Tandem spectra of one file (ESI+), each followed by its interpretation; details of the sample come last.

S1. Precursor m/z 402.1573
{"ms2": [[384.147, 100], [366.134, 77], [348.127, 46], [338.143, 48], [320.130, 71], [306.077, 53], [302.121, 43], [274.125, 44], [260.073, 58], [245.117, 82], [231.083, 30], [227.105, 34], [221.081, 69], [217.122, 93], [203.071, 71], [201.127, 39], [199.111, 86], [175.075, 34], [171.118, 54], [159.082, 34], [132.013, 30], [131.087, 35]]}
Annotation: Ion C18H28NO7S+, likely [M+H]+ of C18H27NO7S; structure open. Confidence 0.93. tR 177 s.
Fragment ions: 175.075: C11H11O2+; 199.111: C14H15O+; 201.127: C14H17O+; 203.071: C12H11O3+; 217.122: C14H17O2+; 221.081: C12H13O4+; 227.105: C15H15O2+; 245.117: C15H17O3+; 274.125: C16H20NOS+; 302.121: C17H20NO2S+; 306.077: C12H18O7S+•; 320.130: C17H22NO3S+; 338.143: C17H24NO4S+; 348.127: C18H22NO4S+; 384.147: C18H26NO6S+

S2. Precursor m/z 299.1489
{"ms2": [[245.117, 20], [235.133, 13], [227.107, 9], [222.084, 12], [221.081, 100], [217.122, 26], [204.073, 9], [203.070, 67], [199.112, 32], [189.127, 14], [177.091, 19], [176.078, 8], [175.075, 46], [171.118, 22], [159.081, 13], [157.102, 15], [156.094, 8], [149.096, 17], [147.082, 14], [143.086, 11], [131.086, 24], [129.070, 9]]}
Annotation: Hydroheptilidic-acid, C15H22O6, [M+H]+, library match (level 2). SMILES C12(O)CCC(C(C)C)C(C=C(CO)C(=O)O)C1C(=O)OC2. tR 188 s.
Fragment ions: 129.070: C10H9+; 131.086: C10H11+; 143.086: C11H11+; 149.096: C10H13O+; 157.102: C12H13+; 159.081: C11H11O+; 171.118: C13H15+; 177.091: C11H13O2+; 189.127: C13H17O+; 199.112: C14H15O+; 203.070: C12H11O3+; 217.122: C14H17O2+; 221.081: C12H13O4+; 227.107: C15H15O2+; 235.133: C14H19O3+; 245.117: C15H17O3+

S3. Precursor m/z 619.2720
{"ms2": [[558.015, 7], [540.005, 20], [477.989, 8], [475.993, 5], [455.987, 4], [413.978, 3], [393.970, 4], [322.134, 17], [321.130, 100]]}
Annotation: The ion is C30H44NaO12+. Confidence 0.91. tR 190 s.
Fragment ions: 321.130: C15H22NaO6+

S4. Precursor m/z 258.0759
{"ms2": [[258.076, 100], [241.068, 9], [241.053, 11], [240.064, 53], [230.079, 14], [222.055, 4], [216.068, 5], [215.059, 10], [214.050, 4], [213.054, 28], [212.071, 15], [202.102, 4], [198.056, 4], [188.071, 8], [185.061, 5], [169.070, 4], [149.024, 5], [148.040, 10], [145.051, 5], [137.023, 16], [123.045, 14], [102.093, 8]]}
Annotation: Ion C14H12NO4+, likely [M+H]+ of C14H11NO4; structure open. Confidence 0.97. tR 195 s.
Ranked candidates for C14H11NO4 [M+H]+: Clitocybin A, O=C1c2cc(O)cc(O)c2CN1c1ccc(O)cc1 (0.15); none of these (0.85)
Fragment ions: 123.045: C7H7O2+; 137.023: C7H5O3+; 188.071: C11H10NO2+; 212.071: C13H10NO2+; 213.054: C13H9O3+; 214.050: C12H8NO3+; 215.059: C12H9NO3+•; 222.055: C14H8NO2+; 240.064: C14H10NO3+; 258.076: C14H12NO4+ precursor

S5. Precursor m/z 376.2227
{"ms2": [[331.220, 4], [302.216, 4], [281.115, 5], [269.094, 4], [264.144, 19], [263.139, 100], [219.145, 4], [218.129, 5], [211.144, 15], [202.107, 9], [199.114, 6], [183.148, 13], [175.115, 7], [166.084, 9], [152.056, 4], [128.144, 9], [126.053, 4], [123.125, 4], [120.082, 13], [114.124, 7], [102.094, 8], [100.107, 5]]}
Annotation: Ion C20H30N3O4+, likely [M+H]+ of C20H29N3O4; structure open. Confidence 0.92. tR 197 s.
Ranked candidates for C20H29N3O4 [M+H]+: Ile-Pro-Phe, CCC(C)C(N)C(=O)N1CCCC1C(=O)NC(Cc1ccccc1)C(=O)O (0.38); Leu-Pro-Phe, CC(C)CC(N)C(=O)N1CCCC1C(=O)NC(Cc1ccccc1)C(=O)O (0.12); none of these (0.50)
Fragment ions: 120.082: C8H10N+; 128.144: C8H18N+; 202.107: C9H16NO4+; 211.144: C11H19N2O2+; 218.129: C12H16N3O+; 263.139: C14H19N2O3+

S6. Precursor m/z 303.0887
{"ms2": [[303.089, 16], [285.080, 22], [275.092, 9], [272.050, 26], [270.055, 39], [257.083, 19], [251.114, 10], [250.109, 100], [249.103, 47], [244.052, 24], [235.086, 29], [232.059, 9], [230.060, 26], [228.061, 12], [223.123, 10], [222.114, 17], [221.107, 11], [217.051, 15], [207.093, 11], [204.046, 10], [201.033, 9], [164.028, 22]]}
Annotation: C16H16ClN2O2+ fits the precursor and fragments; [M+H]+ of C16H15ClN2O2. Structure not assigned. tR 199 s.
Fragment ions: 207.093: C13H16Cl+; 221.107: C15H13N2+; 222.114: C15H14N2+•; 223.123: C15H15N2+; 230.060: C13H11ClN2+•; 235.086: C15H11N2O+; 244.052: C14H11ClNO+; 249.103: C16H13N2O+; 250.109: C16H14N2O+•; 257.083: C15H14ClN2+; 270.055: C15H11ClN2O+•; 285.080: C16H14ClN2O+; 303.089: C16H16ClN2O2+ precursor

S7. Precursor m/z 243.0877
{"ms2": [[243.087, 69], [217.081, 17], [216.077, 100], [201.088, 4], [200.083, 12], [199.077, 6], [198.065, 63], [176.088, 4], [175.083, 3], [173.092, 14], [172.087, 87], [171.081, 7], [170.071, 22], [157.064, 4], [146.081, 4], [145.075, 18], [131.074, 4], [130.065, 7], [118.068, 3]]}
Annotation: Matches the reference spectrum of lumichrome. Formula C12H10N4O2, ion [M+H]+, structure Cc1cc2nc3[nH]c(=O)[nH]c(=O)c3nc2cc1C. tR 199 s.
Fragment ions: 130.065: C9H8N+; 145.075: C9H9N2+; 170.071: C10H8N3+; 172.087: C10H10N3+; 200.083: C11H10N3O+; 216.077: C11H10N3O2+; 243.087: C12H11N4O2+ precursor

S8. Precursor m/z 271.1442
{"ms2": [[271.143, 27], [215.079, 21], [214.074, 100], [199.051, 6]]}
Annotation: Quinolactacin A, C16H18N2O2, [M+H]+, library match (level 2). SMILES CCC(C)C1NC(=O)c2c1n(C)c1ccccc1c2=O. tR 202 s.
Fragment ions: 199.051: C11H7N2O2+; 214.074: C12H10N2O2+•; 271.143: C16H19N2O2+ precursor

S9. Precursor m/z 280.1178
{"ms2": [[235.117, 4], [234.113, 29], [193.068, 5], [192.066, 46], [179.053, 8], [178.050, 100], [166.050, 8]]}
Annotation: The ion is C14H18NO5+. Confidence 1.00. tR 213 s.
Fragment ions: 166.050: C8H8NO3+; 178.050: C9H8NO3+; 192.066: C10H10NO3+; 234.113: C13H16NO3+

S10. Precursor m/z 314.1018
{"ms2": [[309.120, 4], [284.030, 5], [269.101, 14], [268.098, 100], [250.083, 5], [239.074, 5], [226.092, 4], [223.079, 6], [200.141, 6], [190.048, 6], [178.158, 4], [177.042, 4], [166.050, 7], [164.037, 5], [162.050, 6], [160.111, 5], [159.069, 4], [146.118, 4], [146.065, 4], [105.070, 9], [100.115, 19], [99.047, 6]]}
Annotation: Ion C17H16NO5+, likely [M+H]+ of C17H15NO5; structure open. Likely class: Carboxylic acids and derivatives. Confidence 0.94. tR 216 s.
Ranked candidates for C17H15NO5 [M+H]+: O=C(O)C(Cc1ccccc1)N1Cc2c(O)cc(O)cc2C1=O (in silico) (0.19); none of these (0.81)
Fragment ions: 105.070: C8H9+; 166.050: C8H8NO3+; 268.098: C16H14NO3+

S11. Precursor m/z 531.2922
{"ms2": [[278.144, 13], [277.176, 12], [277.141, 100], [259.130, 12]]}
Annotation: The ion is C28H44NaO8+. Confidence 0.99. tR 232 s.
Fragment ions: 259.130: C14H20NaO3+; 277.141: C14H22NaO4+; 277.176: C15H26NaO3+

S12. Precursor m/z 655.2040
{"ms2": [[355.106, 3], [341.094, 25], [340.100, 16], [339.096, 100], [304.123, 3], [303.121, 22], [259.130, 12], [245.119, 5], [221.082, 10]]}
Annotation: The ion is C30H42Cl2NaO10+. Confidence 0.90. tR 256 s.
Fragment ions: 221.082: C12H13O4+; 259.130: C14H20NaO3+; 339.096: C15H21ClNaO5+

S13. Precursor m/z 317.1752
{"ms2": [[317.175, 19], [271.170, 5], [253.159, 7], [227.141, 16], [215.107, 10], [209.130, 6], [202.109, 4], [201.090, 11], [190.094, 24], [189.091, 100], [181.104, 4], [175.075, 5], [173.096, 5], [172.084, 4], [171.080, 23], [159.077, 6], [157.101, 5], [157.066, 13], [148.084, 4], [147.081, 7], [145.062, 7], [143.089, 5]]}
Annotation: Ion C19H25O4+, likely [M+H]+ of C19H24O4; structure open. Confidence 0.96. tR 262 s.
Fragment ions: 147.081: C10H11O+; 157.066: C11H9O+; 157.101: C12H13+; 171.080: C12H11O+; 173.096: C12H13O+; 175.075: C11H11O2+; 189.091: C12H13O2+; 215.107: C14H15O2+; 253.159: C18H21O+; 271.170: C18H23O2+; 317.175: C19H25O4+ precursor

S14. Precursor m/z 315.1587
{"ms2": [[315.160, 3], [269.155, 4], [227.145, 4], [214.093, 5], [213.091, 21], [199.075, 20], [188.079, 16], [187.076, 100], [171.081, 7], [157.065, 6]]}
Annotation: The ion is C19H23O4+. Likely class: Prenol lipids. Confidence 1.00. tR 278 s.
Fragment ions: 157.065: C11H9O+; 171.081: C12H11O+; 187.076: C12H11O2+; 199.075: C13H11O2+; 213.091: C14H13O2+; 269.155: C18H21O2+; 315.160: C19H23O4+ precursor

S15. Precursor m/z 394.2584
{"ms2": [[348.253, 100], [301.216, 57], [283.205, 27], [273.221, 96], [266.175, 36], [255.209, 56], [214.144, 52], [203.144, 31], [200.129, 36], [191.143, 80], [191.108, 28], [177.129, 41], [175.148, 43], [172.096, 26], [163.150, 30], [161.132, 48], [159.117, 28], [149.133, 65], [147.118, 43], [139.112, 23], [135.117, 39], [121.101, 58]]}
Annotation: The ion is C22H36NO5+. Confidence 1.00. tR 292 s.
Fragment ions: 121.101: C9H13+; 135.117: C10H15+; 139.112: C9H15O+; 147.118: C11H15+; 149.133: C11H17+; 159.117: C12H15+; 161.132: C12H17+; 172.096: C8H14NO3+; 175.148: C13H19+; 191.143: C13H19O+; 200.129: C10H18NO3+; 203.144: C14H19O+; 214.144: C11H20NO3+; 266.175: C15H24NO3+; 273.221: C19H29O+; 283.205: C20H27O+; 301.216: C20H29O2+; 348.253: C21H34NO3+

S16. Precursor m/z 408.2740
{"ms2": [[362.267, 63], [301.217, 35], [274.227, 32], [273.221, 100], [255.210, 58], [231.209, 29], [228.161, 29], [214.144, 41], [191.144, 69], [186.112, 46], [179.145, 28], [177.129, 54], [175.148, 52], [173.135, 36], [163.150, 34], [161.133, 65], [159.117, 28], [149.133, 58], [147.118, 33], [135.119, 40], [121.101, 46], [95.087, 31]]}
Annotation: Ion C23H38NO5+, likely [M+H]+ of C23H37NO5; structure open. Confidence 0.94. tR 303 s.
Ranked candidates for C23H37NO5 [M+H]+: C=C1CCC2C(C)(C(=O)O)CCCC2(C)C1CCC(C)CC(=O)NC(C)C(=O)O (in silico) (0.09); C=C1CCC2C(C)(C(=O)NC(C)C(=O)O)CCCC2(C)C1CCC(C)CC(=O)O (in silico) (0.03); none of these (0.88)
Fragment ions: 121.101: C9H13+; 149.133: C11H17+; 159.117: C12H15+; 161.133: C12H17+; 175.148: C13H19+; 186.112: C9H16NO3+; 191.144: C13H19O+; 214.144: C11H20NO3+; 228.161: C12H22NO3+; 255.210: C19H27+; 273.221: C19H29O+; 301.217: C20H29O2+; 362.267: C22H36NO3+

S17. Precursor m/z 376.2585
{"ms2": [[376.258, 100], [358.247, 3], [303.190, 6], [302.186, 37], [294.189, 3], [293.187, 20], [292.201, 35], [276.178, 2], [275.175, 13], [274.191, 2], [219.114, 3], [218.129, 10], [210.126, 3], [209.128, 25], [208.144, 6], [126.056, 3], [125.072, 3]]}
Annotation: The ion is C21H34N3O3+. Likely class: Benzene and substituted derivatives. Confidence 0.94. tR 312 s.
Fragment ions: 125.072: C6H9N2O+; 126.056: C6H8NO2+; 208.144: C11H18N3O+; 209.128: C11H17N2O2+; 218.129: C12H16N3O+; 274.191: C16H24N3O+; 275.175: C16H23N2O2+; 292.201: C16H26N3O2+; 293.187: C16H25N2O3+; 302.186: C17H24N3O2+; 358.247: C21H32N3O2+; 376.258: C21H34N3O3+ precursor

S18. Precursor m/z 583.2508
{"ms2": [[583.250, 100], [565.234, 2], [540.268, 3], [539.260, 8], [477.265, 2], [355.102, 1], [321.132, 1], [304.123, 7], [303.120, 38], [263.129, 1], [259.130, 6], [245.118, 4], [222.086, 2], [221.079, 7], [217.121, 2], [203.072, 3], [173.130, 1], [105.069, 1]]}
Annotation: The ion is C30H40NaO10+. Likely class: Prenol lipids. Confidence 0.99. tR 315 s.
Fragment ions: 217.121: C12H18NaO2+; 221.079: C10H14NaO4+; 245.118: C15H17O3+; 259.130: C14H20NaO3+; 303.120: C15H20NaO5+; 539.260: C29H40NaO8+; 583.250: C30H40NaO10+ precursor

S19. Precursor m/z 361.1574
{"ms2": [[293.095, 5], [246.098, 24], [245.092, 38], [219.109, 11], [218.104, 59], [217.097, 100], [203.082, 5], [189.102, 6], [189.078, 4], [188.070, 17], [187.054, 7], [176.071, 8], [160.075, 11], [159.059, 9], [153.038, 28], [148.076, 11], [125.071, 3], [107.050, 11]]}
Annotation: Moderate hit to Fusaperazine E, CSC1C(=O)N(C)C(=Cc2ccc(OCC=C(C)C)cc2)C(=O)N1C; C19H24N2O3S as [M+H]+. The formula is firmer than the structure. (Organic acids and derivatives > Carboxylic acids and derivatives). tR 336 s.
Fragment ions: 125.071: C6H9N2O+; 148.076: C9H10NO+; 153.038: C8H9OS+; 159.059: C6H11N2OS+; 160.075: C10H10NO+; 176.071: C10H10NO2+; 188.070: C11H10NO2+; 189.102: C11H13N2O+; 217.097: C12H13N2O2+; 218.104: C12H14N2O2+•; 245.092: C13H13N2O3+; 246.098: C13H14N2O3+•

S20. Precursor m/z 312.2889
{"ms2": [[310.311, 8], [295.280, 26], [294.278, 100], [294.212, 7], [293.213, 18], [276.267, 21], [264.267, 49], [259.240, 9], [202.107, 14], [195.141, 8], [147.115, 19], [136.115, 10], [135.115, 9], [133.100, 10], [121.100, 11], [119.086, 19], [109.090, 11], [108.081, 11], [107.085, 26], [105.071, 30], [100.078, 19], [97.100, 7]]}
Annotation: The ion is C19H38NO2+. Confidence 0.99. tR 338 s.
Fragment ions: 107.085: C8H11+; 108.081: C7H10N+; 119.086: C9H11+; 133.100: C10H13+; 264.267: C18H34N+; 276.267: C19H34N+; 294.278: C19H36NO+

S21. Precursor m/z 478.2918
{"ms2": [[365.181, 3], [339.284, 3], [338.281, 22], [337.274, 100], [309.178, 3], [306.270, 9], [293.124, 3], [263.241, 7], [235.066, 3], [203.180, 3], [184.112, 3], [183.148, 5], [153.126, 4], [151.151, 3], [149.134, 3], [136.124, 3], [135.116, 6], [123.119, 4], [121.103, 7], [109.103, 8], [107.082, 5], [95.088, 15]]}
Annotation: LPE 18:2, C23H44NO7P, [M+H]+; lysophosphatidylethanolamine by its class-specific fragments. tR 342 s.
Fragment ions: 135.116: C10H15+; 337.274: C21H37O3+; 338.281: C17H41NO3P+

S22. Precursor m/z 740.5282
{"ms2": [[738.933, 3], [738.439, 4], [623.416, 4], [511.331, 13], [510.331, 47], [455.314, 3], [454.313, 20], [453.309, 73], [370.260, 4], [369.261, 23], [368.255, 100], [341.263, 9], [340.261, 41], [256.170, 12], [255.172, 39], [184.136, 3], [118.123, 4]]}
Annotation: Ion C37H70N7O8+, likely [M+H]+ of C37H69N7O8; structure open. Likely class: Polypeptides. Confidence 0.91. tR 351 s.
Fragment ions: 255.172: C16H21N3+•; 256.170: C17H22NO+; 510.331: C25H44N5O6+

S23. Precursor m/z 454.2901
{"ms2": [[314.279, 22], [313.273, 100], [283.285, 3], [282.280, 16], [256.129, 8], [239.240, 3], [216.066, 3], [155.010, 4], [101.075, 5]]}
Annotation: LPE 16:0, C21H44NO7P, [M+H]+; lysophosphatidylethanolamine by its class-specific fragments. tR 357 s.
Fragment ions: 282.280: C18H36NO+; 313.273: C19H37O3+

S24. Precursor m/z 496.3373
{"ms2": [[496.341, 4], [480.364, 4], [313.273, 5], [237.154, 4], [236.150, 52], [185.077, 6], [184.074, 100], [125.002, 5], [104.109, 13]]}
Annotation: The ion is C24H51NO7P+. Likely class: Glycerophospholipids. Confidence 1.00. tR 362 s.
Fragment ions: 184.074: C5H15NO4P+; 313.273: C19H37O3+; 496.341: C24H51NO7P+ precursor

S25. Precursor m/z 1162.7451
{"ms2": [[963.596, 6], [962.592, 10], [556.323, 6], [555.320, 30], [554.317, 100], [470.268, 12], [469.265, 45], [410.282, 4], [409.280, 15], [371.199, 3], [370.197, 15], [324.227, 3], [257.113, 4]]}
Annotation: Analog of Trichodermide D (CCC(C)C(NC(=O)C(CCC(N)=O)NC(=O)C(C)(C)NC(C)=O)C(=O)NC(C(=O)NC(C)(C)C(=O)N1CCCC1C(=O)NC(C(=O)NC(CC(C)C)C(=O)NC(C)(C)C(=O)N1CCCC1C(=O)NC(CO)C(C)C)C(C)CC)C(C)C); mass difference +0.9840, +O -HN. Ion C57H100N11O14+, neutral C57H99N11O14. Most simply NH replaced by O (such as amide to acid), position undetermined. tR 368 s.

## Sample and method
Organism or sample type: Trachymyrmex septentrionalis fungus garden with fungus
Acquired on: maXis
Study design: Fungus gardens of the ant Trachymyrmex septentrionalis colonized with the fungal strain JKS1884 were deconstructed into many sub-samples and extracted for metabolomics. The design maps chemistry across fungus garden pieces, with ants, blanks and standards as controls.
Run details: method: C18 reverse phase, ESI positive, maXis Q-TOF; material: fungus garden; extract: dichloromethane-methanol 2:1; strain: JKS1884
Dataset: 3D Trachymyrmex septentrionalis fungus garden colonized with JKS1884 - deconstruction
